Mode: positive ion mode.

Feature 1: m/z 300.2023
89.060[100] [C4H9O2+ (*CCOCCO)]
133.086[56] [C6H13O3+ (*CCOCCOCCO)]
283.175[54] [C12H27O7+ loss of NH3]
177.112[17]
195.122[3]
239.149[3]
What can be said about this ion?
Hexaethylene glycol, OCCOCCOCCOCCOCCOCCO; C12H26O7, [M+NH4]+. No standard was run. Class: Organooxygen compounds. Estimated probability 0.95. Observed at 2.8 min.
Ranked candidates for C12H26O7 [M+NH4]+: Hexaethylene glycol, OCCOCCOCCOCCOCCOCCO, p=0.95; other, p=0.05

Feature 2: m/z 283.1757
89.060[100] [C4H9O2+ (*CCOCCO)]
133.086[44] [C6H13O3+ (*CCOCCOCCO)]
283.175[12] [precursor]
177.112[10] [C8H17O4+ (*CCOCCOCCOCCO)]
239.149[2] [C10H23O6+ loss of C2H4O]
195.122[2] [C8H19O5+ (*OCCOCCOCCOCCO)]
Annotation?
[M+H]+, C12H26O7, OCCOCCOCCOCCOCCOCCO, Hexaethylene glycol [level 2]. Compound class: Organic oxygen compounds > Organooxygen compounds. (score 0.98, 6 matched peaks) May be an in-source fragment of scan 1. Observed at 2.8 min.

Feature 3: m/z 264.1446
169.086[100] [C9H13O3+ loss of C2H9NO3]
246.113[47]
145.086[39] [C7H13O3+]
103.039[38] [C4H7O3+]
183.102[31] [C10H15O3+ loss of CH7NO3]
127.075[27] [C7H11O2+]
181.903[23]
201.076[23] [C9H13O5+ loss of C2H9NO]
123.081[20] [C8H11O+]
229.108[19] [C11H17O5+ loss of H2O + NH3]
205.086[18]
247.119[18]
167.070[17] [C9H11O3+ loss of C2H11NO3]
109.065[16] [C7H9O+]
Best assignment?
Likely formula C11H18O6 ([M+NH4]+, ion C11H22NO6+). Estimated probability 0.93. Observed at 2.8 min.

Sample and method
Organism listed for the study: Cyanobacteria
MS platform: Q Exactive
Study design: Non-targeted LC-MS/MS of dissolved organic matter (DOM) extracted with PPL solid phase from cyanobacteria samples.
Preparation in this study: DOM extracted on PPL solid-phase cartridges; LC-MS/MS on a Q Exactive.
Sample metadata: material: dissolved organic matter PPL extract; extract: PPL solid phase extraction
Project: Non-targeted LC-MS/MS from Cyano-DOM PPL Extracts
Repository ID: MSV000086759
